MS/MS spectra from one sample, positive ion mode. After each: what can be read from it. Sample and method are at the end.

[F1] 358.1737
331.1686	15	C18H23N2O4+ loss of HCN
260.1460	16
259.1457	100	C15H19N2O2+ loss of C4H5NO2
228.1246	13	C11H18NO4+ loss of C8H6N2
215.1195	8	C13H15N2O+ loss of C6H9NO3
213.1033	18	C13H13N2O+ loss of C6H11NO3
200.1100	7
198.0927	20	C13H12NO+ loss of C6H12N2O3
197.0863	7
188.1069	11	C12H14NO+ loss of C7H10N2O3
188.0701	6	C11H10NO2+ loss of C8H14N2O2
183.0663	6	C9H11O4+ loss of C10H13N3
174.0907	6	C11H12NO+ loss of C8H12N2O3
140.0715	11	C7H10NO2+
Interpretation: Formula C19H23N3O4, ion [M+H]+. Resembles DX-52-1 (COc1cccc2c1C(CO)N1C(C#N)C3CC(C(=O)O)C(C1C2)N3C) but not peak for peak; possibly an isomer. (Organoheterocyclic compounds > Tetrahydroisoquinolines). Observed at 3.2 min.

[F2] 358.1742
331.1693	17	C18H23N2O4+ loss of HCN
260.1489	26
259.1441	100	C15H19N2O2+ loss of C4H5NO2
228.1292	11
228.1045	22	C14H14NO2+ loss of C5H10N2O2
215.1186	17	C13H15N2O+ loss of C6H9NO3
213.1045	24	C13H13N2O+ loss of C6H11NO3
198.0907	27	C13H12NO+ loss of C6H12N2O3
197.0847	18
196.9644	11
192.9295	12
188.1049	15
161.0934	11
140.0720	18	C7H10NO2+
Interpretation: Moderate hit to DX-52-1, COc1cccc2c1C(CO)N1C(C#N)C3CC(C(=O)O)C(C1C2)N3C; C19H23N3O4 as [M+H]+. The formula is firmer than the structure. Belongs to Tetrahydroisoquinolines. Observed at 3.0 min.

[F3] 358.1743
331.1677	19	C18H23N2O4+ loss of HCN
260.1505	13
259.1469	100	C15H19N2O2+ loss of C4H5NO2
229.1354	7	C14H17N2O+ loss of C5H7NO3
227.1167	6	C14H15N2O+ loss of C5H9NO3
215.1181	6	C13H15N2O+ loss of C6H9NO3
213.1027	22	C13H13N2O+ loss of C6H11NO3
200.1047	7	C8H14N3O3+ loss of C11H10O
199.0967	9
198.0914	23	C13H12NO+ loss of C6H12N2O3
197.0853	6
188.1084	12	C12H14NO+ loss of C7H10N2O3
173.0847	6
140.0718	6	C7H10NO2+
Interpretation: DX-52-1, C19H23N3O4, [M+H]+, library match (level 2). SMILES COc1cccc2c1C(CO)N1C(C#N)C3CC(C(=O)O)C(C1C2)N3C. Class: Organoheterocyclic compounds > Tetrahydroisoquinolines. Observed at 3.3 min.

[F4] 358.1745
331.1689	21	C18H23N2O4+ loss of HCN
260.1474	16
259.1454	100	C15H19N2O2+ loss of C4H5NO2
229.1366	11	C14H17N2O+ loss of C5H7NO3
228.1069	16
216.1028	8	C13H14NO2+ loss of C6H10N2O2
213.1020	20	C13H13N2O+ loss of C6H11NO3
200.1078	10	C13H14NO+ loss of C6H10N2O3
198.0918	31	C13H12NO+ loss of C6H12N2O3
197.0841	16
188.1091	14	C12H14NO+ loss of C7H10N2O3
186.0915	8	C12H12NO+ loss of C7H12N2O3
174.0934	10	C11H12NO+ loss of C8H12N2O3
140.0697	10	C7H10NO2+
Interpretation: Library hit: DX-52-1; C19H23N3O4; [M+H]+; C1c2cccc(OC)c2C(CO)N2C(C#N)C3CC(C(=O)O)C(C12)N3C. Class: Organoheterocyclic compounds / Tetrahydroisoquinolines. Observed at 3.3 min.

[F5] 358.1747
331.1660	21	C18H23N2O4+ loss of HCN
260.1490	17
259.1456	100	C15H19N2O2+ loss of C4H5NO2
241.1328	8	C15H17N2O+ loss of C4H7NO3
229.1353	8	C14H17N2O+ loss of C5H7NO3
228.1239	8	C11H18NO4+ loss of C8H6N2
228.1004	11
215.1192	7	C13H15N2O+ loss of C6H9NO3
213.1036	25	C13H13N2O+ loss of C6H11NO3
199.0957	7
198.0921	26	C13H12NO+ loss of C6H12N2O3
197.0838	12
188.1070	12	C12H14NO+ loss of C7H10N2O3
140.0716	11	C7H10NO2+
Interpretation: DX-52-1, C19H23N3O4, [M+H]+, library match (level 2). SMILES COc1cccc2c1C(CO)N1C(C#N)C3CC(C(=O)O)C(C1C2)N3C. Class: Organoheterocyclic compounds / Tetrahydroisoquinolines. Observed at 3.3 min.

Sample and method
MS platform: maXis
Study design: Spectral library of NIH Natural Product Library compounds, each acquired as a single pure compound at 10 µM in methanol by LC-MS/MS. There is no biological comparison; the runs serve as reference spectra.
Sample metadata: material: natural product library compound MLS000876964; run type: standard; method: Bruker maXis qTOF, positive ESI, C18 reversed phase LC-MS/MS
Data set: NIH Natural Products Library
Accession: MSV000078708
